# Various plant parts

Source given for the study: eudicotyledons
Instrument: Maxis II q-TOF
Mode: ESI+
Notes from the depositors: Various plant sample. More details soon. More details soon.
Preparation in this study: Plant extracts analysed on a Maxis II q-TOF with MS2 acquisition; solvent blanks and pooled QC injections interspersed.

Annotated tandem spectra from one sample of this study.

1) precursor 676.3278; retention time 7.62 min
105.0336=0.807 = C7H5O+
159.1169=0.393
171.1181=0.448
263.1815=0.921
269.1905=0.452 = C19H25O+
279.1739=0.724 = C20H23O+
280.1798=0.488 = C20H24O+•
281.1888=0.523 = C20H25O+
297.1839=1.000 = C20H25O2+
298.1894=0.601
Annotation: The ion is C35H50NO12+.

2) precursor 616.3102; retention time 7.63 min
121.0284=0.371 = C7H5O2+
197.1323=0.105 = C15H17+
211.1480=0.066 = C16H19+
239.1792=0.074 = C18H23+
253.1957=0.097 = C19H25+
281.1897=1.000 = C20H25O+
282.1924=0.125
299.2008=0.371 = C20H27O2+
314.1814=0.062 = C12H28NO8+
419.2173=0.069
Annotation: C33H46NO10+; most likely C33H42O10 as [M+NH4]+. No structure assigned.

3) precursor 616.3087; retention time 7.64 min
121.0284=0.375 = C7H5O2+
197.1319=0.108 = C15H17+
211.1478=0.098 = C16H19+
239.1796=0.098 = C18H23+
253.1932=0.114 = C19H25+
281.1895=1.000 = C20H25O+
282.1920=0.121
299.1992=0.398 = C20H27O2+
359.2175=0.071
419.2204=0.067 = C27H31O4+
Annotation: C33H46NO10+; most likely C33H42O10 as [M+NH4]+. No structure assigned.

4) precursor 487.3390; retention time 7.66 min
109.1009=1.000 = C8H13+
133.1016=0.587
135.1173=0.533
313.1789=0.597 = C20H25O3+
313.2141=0.380 = C21H29O2+
347.2203=0.553 = C21H31O4+
435.3218=0.247
453.3357=0.989
469.3293=0.477 = C30H45O4+ loss of H2O
487.3423=0.806 = C30H47O5+ (precursor)
Annotation: The ion is C30H47O5+.

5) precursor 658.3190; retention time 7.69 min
105.0333=0.329 = C7H5O+
251.1797=0.410 = C19H23+
269.1905=0.632 = C19H25O+
279.1739=0.801 = C20H23O+
297.1849=1.000 = C20H25O2+
315.1931=0.187 = C20H27O3+
339.1961=0.228 = C22H27O3+
357.2059=0.176 = C22H29O4+
391.2249=0.463 = C26H31O3+
409.2369=0.228 = C26H33O4+
Annotation: C35H48NO11+; most likely C35H44O11 as [M+NH4]+. No structure assigned.

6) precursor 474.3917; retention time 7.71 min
121.1004=0.108
159.0807=0.199 = C11H11O+
255.1748=0.139 = C18H23O+
285.2190=0.134 = C20H29O+
301.2154=0.087 = C20H29O2+
403.3360=0.081 = C30H43+ loss of H9NO3
421.3459=0.433 = C30H45O+ loss of 2 H2O + NH3
422.3517=0.080
439.3554=1.000 = C30H47O2+ loss of H2O + NH3
440.3586=0.210
Annotation: C30H52NO3+; most likely C30H48O3 as [M+NH4]+. No structure assigned.

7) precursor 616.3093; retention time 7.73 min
121.0289=0.330 = C7H5O2+
197.1324=0.091 = C15H17+
239.1786=0.082 = C18H23+
253.1958=0.098 = C19H25+
281.1898=1.000 = C20H25O+
282.1930=0.136
283.2052=0.088 = C20H27O+
299.2000=0.420 = C20H27O2+
359.2179=0.073
419.2216=0.083 = C27H31O4+
Annotation: C33H46NO10+; most likely C33H42O10 as [M+NH4]+. No structure assigned.

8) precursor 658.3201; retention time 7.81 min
105.0332=0.260 = C7H5O+
173.1316=0.219 = C13H17+
251.1790=0.485 = C19H23+
269.1893=0.400 = C19H25O+
279.1747=0.921 = C20H23O+
297.1847=1.000 = C20H25O2+
339.1939=0.288 = C22H27O3+
357.2050=0.226 = C22H29O4+
479.2418=0.185 = C29H35O6+
581.2730=0.432 = C33H41O9+ loss of C2H7NO2
Annotation: C35H48NO11+; most likely C35H44O11 as [M+NH4]+. No structure assigned.

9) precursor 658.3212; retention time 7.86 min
105.0336=0.254 = C7H5O+
173.1321=0.212 = C13H17+
251.1794=0.419 = C19H23+
269.1898=0.340 = C19H25O+
279.1744=0.929 = C20H23O+
297.1852=1.000 = C20H25O2+
339.1942=0.346 = C22H27O3+
357.2049=0.228 = C22H29O4+
479.2420=0.233 = C29H35O6+
581.2747=0.480 = C33H41O9+ loss of C2H7NO2
Annotation: C35H48NO11+; most likely C35H44O11 as [M+NH4]+. No structure assigned.

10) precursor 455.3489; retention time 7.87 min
135.1179=0.079
161.1354=0.100
175.1475=0.109 = C13H19+
199.1486=0.098 = C15H19+
201.1653=0.122
397.3069=0.202 = C27H41O2+ loss of C3H6O
413.3094=0.149
437.3389=0.569 = C30H45O2+ loss of H2O
438.3417=0.088
455.3516=1.000 = C30H47O3+ (precursor)
Annotation: The ion is C30H47O3+.

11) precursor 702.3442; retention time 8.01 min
105.0334=0.213 = C7H5O+
253.1941=0.245 = C19H25+
263.1784=0.740 = C20H23+
281.1890=1.000 = C20H25O+
282.1922=0.117
299.2008=0.234 = C20H27O2+
323.2004=0.326 = C22H27O2+
341.2104=0.370 = C22H29O3+
383.2212=0.158 = C24H31O4+
401.2295=0.140 = C24H33O5+
Annotation: C37H52NO12+; most likely C37H48O12 as [M+NH4]+. No structure assigned.

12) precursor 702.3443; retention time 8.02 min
105.0334=0.182 = C7H5O+
253.1953=0.221 = C19H25+
263.1792=0.831 = C20H23+
281.1896=1.000 = C20H25O+
282.1901=0.121
299.1996=0.304 = C20H27O2+
323.1991=0.353 = C22H27O2+
341.2100=0.392 = C22H29O3+
383.2198=0.214 = C24H31O4+
401.2312=0.150 = C24H33O5+
Annotation: C37H52NO12+; most likely C37H48O12 as [M+NH4]+. No structure assigned.

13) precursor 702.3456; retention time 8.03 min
105.0334=0.180 = C7H5O+
253.1948=0.219 = C19H25+
263.1798=0.764 = C20H23+
281.1900=1.000 = C20H25O+
299.2002=0.273 = C20H27O2+
323.2007=0.322 = C22H27O2+
341.2105=0.440 = C22H29O3+
359.2209=0.122 = C22H31O4+
383.2210=0.222 = C24H31O4+
401.2310=0.167 = C24H33O5+
Annotation: C37H52NO12+; most likely C37H48O12 as [M+NH4]+. No structure assigned.

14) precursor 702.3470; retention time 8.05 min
105.0331=0.158 = C7H5O+
253.1951=0.197 = C19H25+
263.1795=0.728 = C20H23+
281.1906=1.000 = C20H25O+
282.1933=0.122
299.2004=0.262 = C20H27O2+
323.1999=0.339 = C22H27O2+
341.2109=0.456 = C22H29O3+
383.2209=0.237 = C24H31O4+
401.2326=0.181 = C24H33O5+
Annotation: C37H52NO12+; most likely C37H48O12 as [M+NH4]+. No structure assigned.

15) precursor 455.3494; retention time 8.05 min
121.1012=0.106
135.1160=0.083
147.1160=0.083
159.1169=0.073
225.1632=0.149 = C17H21+
361.2900=0.087 = C27H37+ loss of C3H10O3
379.2978=0.347 = C27H39O+ loss of C3H8O2
397.3094=0.312 = C27H41O2+ loss of C3H6O
437.3404=0.104 = C30H45O2+ loss of H2O
455.3497=1.000 = C30H47O3+ (precursor)
Annotation: The ion is C30H47O3+.

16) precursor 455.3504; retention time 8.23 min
135.1189=0.130
161.1325=0.147
175.1496=0.106
199.1482=0.113 = C15H19+
217.1586=0.321 = C15H21O+
217.1958=0.302 = C16H25+
379.2952=0.153
395.2996=0.126
397.3086=0.208 = C27H41O2+ loss of C3H6O
455.3497=1.000 = C30H47O3+ (precursor)
Annotation: The ion is C30H47O3+.

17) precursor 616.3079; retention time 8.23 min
121.0282=0.253 = C7H5O2+
197.1322=0.163 = C15H17+
211.1470=0.093 = C16H19+
225.1272=0.075 = C16H17O+
239.1781=0.090 = C18H23+
253.1936=0.123 = C19H25+
281.1901=1.000 = C20H25O+
282.1930=0.120
299.1998=0.292 = C20H27O2+
419.2197=0.075 = C27H31O4+
Annotation: C33H46NO10+; most likely C33H42O10 as [M+NH4]+. No structure assigned.

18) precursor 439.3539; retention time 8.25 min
109.1001=0.153 = C8H13+
121.1014=0.061
135.1167=0.047
175.1491=0.045
217.1592=0.061 = C15H21O+
217.1924=0.092
403.3348=0.082 = C30H43+ loss of 2 H2O
421.3442=0.413 = C30H45O+ loss of H2O
422.3493=0.087
439.3550=1.000 = C30H47O2+ (precursor)
Annotation: The ion is C30H47O2+.

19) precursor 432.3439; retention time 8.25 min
147.1181=0.208
151.0750=0.577 = C9H11O2+
189.1637=0.602 = C14H21+
207.1755=0.378
209.1543=0.426 = C13H21O2+
275.2011=0.303 = C18H27O2+
397.3084=0.203 = C27H41O2+ loss of H2O + NH3
415.3204=1.000 = C27H43O3+ loss of NH3
416.3201=0.203
432.3452=0.305 = C27H46NO3+ (precursor)
Annotation: The ion is C27H46NO3+.

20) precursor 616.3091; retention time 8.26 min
121.0282=0.209 = C7H5O2+
197.1321=0.286 = C15H17+
225.1266=0.148 = C16H17O+
239.1783=0.107 = C18H23+
253.1951=0.197 = C19H25+
281.1903=1.000 = C20H25O+
282.1927=0.130
283.2046=0.202 = C20H27O+
299.2001=0.331 = C20H27O2+
419.2222=0.157 = C27H31O4+
Annotation: C33H46NO10+; most likely C33H42O10 as [M+NH4]+. No structure assigned.

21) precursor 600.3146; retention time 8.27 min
105.0335=0.253 = C7H5O+
157.1010=0.119 = C12H13+
161.1316=0.114
225.1278=0.113 = C16H17O+
225.1636=0.225 = C17H21+
253.1953=0.288 = C19H25+
281.1903=1.000 = C20H25O+
282.1931=0.142
299.2008=0.434 = C20H27O2+
341.2109=0.272 = C22H29O3+
Annotation: C33H46NO9+; most likely C33H42O9 as [M+NH4]+. No structure assigned. Likely class: Prenol lipids.

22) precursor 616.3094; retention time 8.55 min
185.0968=0.147
197.1324=0.862 = C15H17+
211.1467=0.171 = C16H19+
225.1276=0.450 = C16H17O+
239.1792=0.183 = C18H23+
253.1928=0.367 = C19H25+
281.1897=1.000 = C20H25O+
282.1913=0.136
299.1998=0.343 = C20H27O2+
419.2214=0.239 = C27H31O4+
Annotation: C33H46NO10+; most likely C33H42O10 as [M+NH4]+. No structure assigned.

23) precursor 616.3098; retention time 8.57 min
185.0952=0.163 = C13H13O+
197.1325=0.903 = C15H17+
211.1482=0.173 = C16H19+
225.1276=0.500 = C16H17O+
239.1790=0.289 = C18H23+
253.1949=0.369 = C19H25+
281.1903=1.000 = C20H25O+
282.1914=0.256
299.1987=0.343 = C20H27O2+
419.2206=0.302 = C27H31O4+
Annotation: C33H46NO10+; most likely C33H42O10 as [M+NH4]+. No structure assigned.

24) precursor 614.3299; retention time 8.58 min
105.0324=0.125 = C7H5O+
197.1331=0.166 = C15H17+
211.1497=0.148
225.1263=0.090 = C16H17O+
239.1780=0.183 = C18H23+
253.1946=0.295 = C19H25+
271.2013=0.058
281.1889=1.000 = C20H25O+
282.1894=0.108
299.1986=0.380 = C20H27O2+
Annotation: C34H48NO9+; most likely C34H44O9 as [M+NH4]+. No structure assigned.

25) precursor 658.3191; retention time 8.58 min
105.0329=0.197 = C7H5O+
173.1274=0.128
251.1783=0.261 = C19H23+
269.1896=0.409 = C19H25O+
279.1721=0.604 = C20H23O+
297.1852=1.000 = C20H25O2+
339.1934=0.164 = C22H27O3+
357.2039=0.148 = C22H29O4+
391.2262=0.143 = C26H31O3+
581.2751=0.170 = C33H41O9+ loss of C2H7NO2
Annotation: C35H48NO11+; most likely C35H44O11 as [M+NH4]+. No structure assigned.

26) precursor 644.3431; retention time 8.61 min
105.0333=0.087 = C7H5O+
209.1324=0.124 = C16H17+
265.1957=0.802 = C20H25+
266.1970=0.082
283.2056=0.382 = C20H27O+
301.2151=0.072 = C20H29O2+
325.2165=1.000 = C22H29O2+
326.2194=0.122
343.2258=0.091 = C22H31O3+
387.2303=0.070 = C27H31O2+
Annotation: C35H50NO10+; most likely C35H46O10 as [M+NH4]+. No structure assigned.

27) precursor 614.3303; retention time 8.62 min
105.0342=0.156 = C7H5O+
197.1317=0.201 = C15H17+
211.1474=0.200 = C16H19+
225.1272=0.107 = C16H17O+
239.1777=0.209 = C18H23+
253.1946=0.301 = C19H25+
263.1786=0.091 = C20H23+
281.1891=1.000 = C20H25O+
282.1913=0.138
299.1995=0.457 = C20H27O2+
Annotation: C34H48NO9+; most likely C34H44O9 as [M+NH4]+. No structure assigned.

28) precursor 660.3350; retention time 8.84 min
121.0288=0.250 = C7H5O2+
121.1016=0.083
209.1334=0.125
265.1962=0.768
266.1987=0.083
283.2065=0.554 = C20H27O+
325.2171=1.000 = C22H29O2+
326.2207=0.130
343.2266=0.135 = C22H31O3+
403.2277=0.072 = C27H31O3+
Annotation: C35H50NO11+; most likely C35H46O11 as [M+NH4]+. No structure assigned. Likely class: Prenol lipids.

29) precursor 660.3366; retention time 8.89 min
121.0285=0.152 = C7H5O2+
209.1325=0.070 = C16H17+
265.1959=0.650 = C20H25+
266.1987=0.080
283.2059=0.422 = C20H27O+
284.2098=0.063
325.2173=1.000 = C22H29O2+
326.2209=0.131
343.2273=0.121 = C22H31O3+
403.2274=0.081 = C27H31O3+
Annotation: C35H50NO11+; most likely C35H46O11 as [M+NH4]+. No structure assigned. Likely class: Prenol lipids.

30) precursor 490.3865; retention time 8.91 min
121.1016=0.170
175.1484=0.166 = C13H19+
329.2473=0.308 = C22H33O2+
379.2983=0.302 = C27H39O+
397.3091=1.000 = C27H41O2+ loss of C3H11NO2
398.3110=0.200
437.3415=0.164 = C30H45O2+ loss of 2 H2O + NH3
439.3557=0.696
455.3510=0.883 = C30H47O3+ loss of H2O + NH3
473.3599=0.302 = C30H49O4+ loss of NH3
Annotation: Ion formula probably C30H52NO4+.

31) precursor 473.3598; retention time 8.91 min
161.1345=0.400
175.1463=0.639
177.1641=0.435 = C13H21+
193.1582=0.445 = C13H21O+
379.2993=0.491 = C27H39O+ loss of C3H10O3
397.3079=0.891 = C27H41O2+ loss of C3H8O2
437.3385=0.599 = C30H45O2+ loss of 2 H2O
439.3557=0.479
455.3510=1.000 = C30H47O3+ loss of H2O
473.3609=0.837 = C30H49O4+ (precursor)
Annotation: The ion is C30H49O4+. Likely class: Prenol lipids.

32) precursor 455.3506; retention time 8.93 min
161.1343=0.105
173.1326=0.073 = C13H17+
175.1481=0.088 = C13H19+
187.1485=0.072 = C14H19+
201.1616=0.067
397.3103=0.201 = C27H41O2+ loss of C3H6O
413.3035=0.098 = C27H41O3+ loss of C3H6
437.3392=0.369 = C30H45O2+ loss of H2O
438.3450=0.088
455.3505=1.000 = C30H47O3+ (precursor)
Annotation: The ion is C30H47O3+.

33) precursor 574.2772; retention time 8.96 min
105.0329=0.256 = C7H5O+
163.1098=0.146
255.1424=0.134 = C10H23O7+
267.1734=0.348 = C19H23O+
277.1570=0.163 = C20H21O+
295.1674=1.000 = C20H23O2+
296.1722=0.169
313.1773=0.739 = C20H25O3+
314.1818=0.288
417.2080=0.239
Annotation: C34H40NO7+; most likely C34H36O7 as [M+NH4]+. No structure assigned. Likely class: Prenol lipids.
Ranked candidates for C34H36O7 [M+NH4]+: Ingenol 3,20-dibenzoate, CC1=CC23C(=O)C(C=C(COC(=O)c4ccccc4)C(O)C2(O)C1OC(=O)c1ccccc1)C1C(CC3C)C1(C)C, p=11% | not listed, p=89%

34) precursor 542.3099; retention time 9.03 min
145.0999=0.108
187.1106=0.150 = C13H15O+
187.1468=0.078 = C14H19+
241.1579=0.076 = C17H21O+
265.1958=0.100 = C20H25+
283.2052=1.000 = C20H27O+
284.2079=0.131
301.2150=0.137 = C20H29O2+
465.2606=0.075 = C29H37O5+ loss of C2H7NO2
542.3101=0.108 = C31H44NO7+ (precursor)
Annotation: C31H44NO7+; most likely C31H40O7 as [M+NH4]+. No structure assigned.

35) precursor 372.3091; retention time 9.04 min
95.0854=0.108 = C7H11+
109.1016=0.113 = C8H13+
123.1173=0.096 = C9H15+
175.1497=0.081
183.1005=0.084 = C10H15O3+
245.2258=0.544 = C18H29+
263.2366=1.000 = C18H31O+
264.2383=0.143
337.2714=0.478 = C21H37O3+ loss of H2O + NH3
338.2741=0.083
Annotation: Lipid MG 18:2 (C21H38O4, [M+NH4]+); chains and positions are not fixed.

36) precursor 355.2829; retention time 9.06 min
95.0853=0.322 = C7H11+
109.1031=0.351
121.1018=0.315
123.1157=0.321 = C9H15+
135.1163=0.227
161.1320=0.329
245.2250=0.736 = C18H29+
263.2372=1.000 = C18H31O+ loss of C3H8O3
305.2451=0.353
337.2725=0.637 = C21H37O3+ loss of H2O
Annotation: [M+H]+ of C21H38O4. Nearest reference: MG 18:2; the fit is partial. The chain is known only by its carbons and double bonds. Compound class: monoacylglycerol.

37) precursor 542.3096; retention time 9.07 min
105.0335=0.077 = C7H5O+
145.1000=0.122
187.1106=0.130 = C13H15O+
187.1463=0.081
265.1950=0.141 = C20H25+
283.2045=1.000 = C20H27O+
284.2105=0.140
301.2136=0.166 = C20H29O2+
465.2602=0.068 = C29H37O5+ loss of C2H7NO2
542.3043=0.088 = C31H44NO7+ (precursor)
Annotation: C31H44NO7+; most likely C31H40O7 as [M+NH4]+. No structure assigned.

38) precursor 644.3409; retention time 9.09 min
105.0332=0.140 = C7H5O+
121.1000=0.068
209.1326=0.137 = C16H17+
265.1951=0.736 = C20H25+
266.1974=0.087
283.2050=0.409 = C20H27O+
325.2159=1.000 = C22H29O2+
326.2195=0.139
343.2229=0.093
387.2320=0.068 = C27H31O2+
Annotation: C35H50NO10+; most likely C35H46O10 as [M+NH4]+. No structure assigned.
